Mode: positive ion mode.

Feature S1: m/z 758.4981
[199.172,1.00] C12H23O2+|[200.174,0.13]|[227.203,0.09] C14H27O2+|[133.088,0.08]|[184.075,0.06] C12H10NO+|[741.470,0.05] C36H69O15+ (loss of NH3)|[155.072,0.03]|[758.496,0.03] C36H72NO15+ (precursor)
Assignment: Ion C36H72NO15+, likely [M+NH4]+ of C36H68O15; structure open. Observed at 6.8 min.
Chance of each structure for C36H68O15 [M+NH4]+: CCCCCCCCCC(=O)OCCOCCOCCOCCOCCOCCOCCOCCOCCOCCOC(=O)CCCCC(=O)O (0.43); other (0.57)

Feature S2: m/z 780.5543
[184.075,1.00]|[780.555,0.82] C42H80NNaO8P+ (precursor)|[146.983,0.81]|[597.487,0.56]|[721.480,0.54] C39H71NaO8P+ (loss of C3H9N)|[722.486,0.26]|[575.504,0.24]|[598.493,0.22]|[576.510,0.13]|[86.098,0.08] C5H12N+
Assignment: Composition C42H80NNaO8P+; not identified further. Observed at 10.8 min.

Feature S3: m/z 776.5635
[184.075,1.00]|[387.292,0.75]|[388.297,0.20]|[389.309,0.14]|[390.281,0.11]|[635.546,0.07] C43H71O3+ (loss of C2H8NO4P)|[595.475,0.06]|[164.008,0.06]|[773.537,0.06]|[185.075,0.05]
Assignment: Composition C45H79NO7P+; not identified further. Observed at 9.7 min.

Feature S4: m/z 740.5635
[184.074,1.00]|[185.078,0.05]|[601.523,0.05] C39H69O4+ (loss of C3H10NO3P)|[361.276,0.04]|[227.202,0.04]|[740.563,0.04] C42H79NO7P+ (precursor)
Assignment: Level 3: PC O-34:4 | C42H78NO7P | [M+H]+. Observed at 10.1 min.

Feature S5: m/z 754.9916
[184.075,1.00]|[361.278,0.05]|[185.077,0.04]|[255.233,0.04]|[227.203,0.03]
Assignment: Not annotated. Observed at 9.1 min.

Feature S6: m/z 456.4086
[456.411,1.00]|[85.030,0.44] C4H5O2+|[397.336,0.15] C24H45O4+ (loss of C3H9N)|[144.103,0.10] C7H14NO2+|[398.341,0.07]|[283.269,0.05]|[184.070,0.04]
Assignment: Composition C27H54NO4+; not identified further. Likely class: Fatty Acyls. Observed at 8.7 min.

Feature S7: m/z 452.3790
[452.380,1.00]|[85.030,0.46] C4H5O2+|[144.103,0.14] C7H14NO2+|[95.087,0.03] C7H11+|[86.032,0.03]|[97.103,0.02] C7H13+|[83.087,0.02] C6H11+|[291.273,0.02]|[109.101,0.02]|[121.101,0.01]
Assignment: Composition C27H50NO4+; not identified further. Likely class: Fatty Acyls. Observed at 7.7 min.

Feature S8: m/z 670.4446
[199.172,1.00] C12H23O2+|[200.175,0.14]|[227.204,0.05]|[133.087,0.04]|[622.036,0.03]
Assignment: Ion C32H64NO13+, likely [M+NH4]+ of C32H60O13; structure open. Likely class: Furofurans. Observed at 6.7 min.
Chance of each structure for C32H60O13 [M+NH4]+: CCCCCCCCCC(=O)OCCOCCOCCOCCOCCOCCOCCOCCOC(=O)CCCCC(=O)O (0.08); CCCCCCCCCC(=O)OCCOCCOCCOCCOCCOCCOCCOCCOC1COC2C(O)COC12 (in silico) (0.05); other (0.87)

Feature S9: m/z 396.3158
[396.314,1.00] C23H42NO4+ (precursor)|[85.030,0.66] C4H5O2+|[144.103,0.17] C7H14NO2+|[86.034,0.05]|[133.102,0.05]|[217.198,0.04]|[147.120,0.04]|[105.071,0.04] C8H9+|[153.128,0.04] C10H17O+|[235.207,0.04] C16H27O+ (loss of C7H15NO3)
Assignment: Composition C23H42NO4+; not identified further. Likely class: Fatty Acyls. Observed at 6.6 min.

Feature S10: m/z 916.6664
[309.282,1.00] C20H37O2+|[310.285,0.26]|[916.666,0.13] C50H95NO11P+ (precursor)|[912.567,0.13]|[913.068,0.13]|[133.088,0.12]|[177.115,0.08]|[227.205,0.06]|[89.061,0.06]|[913.575,0.05]
Assignment: C50H95NO11P+ fits the precursor and fragments; [M+NH4]+ of C50H91O11P. Structure not assigned. Observed at 8.9 min.

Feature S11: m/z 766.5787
[184.075,1.00]|[627.538,0.20] C41H71O4+ (loss of C3H10NO3P)|[628.542,0.08]|[766.576,0.07] C44H81NO7P+ (precursor)|[185.078,0.06]|[341.307,0.05] C21H41O3+|[603.537,0.04]
Assignment: ether phosphatidylcholine; PC O-36:5; C44H80NO7P; [M+H]+. Observed at 11.1 min.

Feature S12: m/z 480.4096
[480.410,1.00] C29H54NO4+ (precursor)|[85.030,0.33] C4H5O2+|[144.103,0.11] C7H14NO2+|[109.103,0.04]|[97.103,0.03] C7H13+|[83.088,0.03]|[60.084,0.02]|[133.102,0.02]|[95.084,0.02] C7H11+|[319.298,0.02] C22H39O+ (loss of C7H15NO3)
Assignment: Composition C29H54NO4+; not identified further. Observed at 8.3 min.

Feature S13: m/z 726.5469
[585.528,1.00] C39H69O3+ (loss of C2H8NO4P)|[361.276,0.62] C23H37O3+|[184.074,0.62]|[586.532,0.46]|[362.281,0.14]|[364.266,0.13]|[279.270,0.13] C19H35O+|[339.292,0.10] C21H39O3+|[330.281,0.09] C22H36NO+|[723.512,0.09]
Assignment: Composition C41H77NO7P+; not identified further. Likely class: Glycerophospholipids. Observed at 9.9 min.

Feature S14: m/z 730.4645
[171.140,1.00] C10H19O2+|[172.143,0.13]|[133.086,0.06]|[713.432,0.04] C34H65O15+ (loss of NH3)|[730.461,0.04] C34H68NO15+ (precursor)|[155.072,0.03]
Assignment: Ion C34H68NO15+, likely [M+NH4]+ of C34H64O15; structure open. Observed at 6.1 min.
Chance of each structure for C34H64O15 [M+NH4]+: CCCCCCCC(=O)OCCOCCOCCOCCOCCOCCOCCOCCOCCOCCOC(=O)CCCCC(=O)O (0.46); CCCCC(CC)C(=O)OCCOCCOCCOCCOCCOCCOCCOCCOCCOCCOC(=O)CCCCC(=O)O (0.08); other (0.46)

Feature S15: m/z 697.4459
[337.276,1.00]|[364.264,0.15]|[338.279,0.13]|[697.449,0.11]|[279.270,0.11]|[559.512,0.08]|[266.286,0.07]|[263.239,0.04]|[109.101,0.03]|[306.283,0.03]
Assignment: Unknown. Observed at 10.2 min.

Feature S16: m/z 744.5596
[184.074,1.00]|[601.524,0.29] C39H69O4+ (loss of C2H10NO4P)|[602.527,0.13]|[603.537,0.08] C39H71O4+ (loss of C2H8NO4P)|[744.560,0.07] C41H79NO8P+ (precursor)|[185.078,0.06]|[605.553,0.03]|[604.541,0.03]
Assignment: Composition C41H79NO8P+; not identified further. Observed at 9.8 min.

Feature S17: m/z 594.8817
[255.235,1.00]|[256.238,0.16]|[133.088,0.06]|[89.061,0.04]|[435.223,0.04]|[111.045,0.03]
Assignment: No annotation. Observed at 7.9 min.

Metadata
Source given for the study: food metagenome
Acquired on: maXis
Material: food and beverage
Extract: ethanol
Method: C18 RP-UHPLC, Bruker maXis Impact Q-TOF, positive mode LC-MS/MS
Project: Global Foodomics dataset 3500
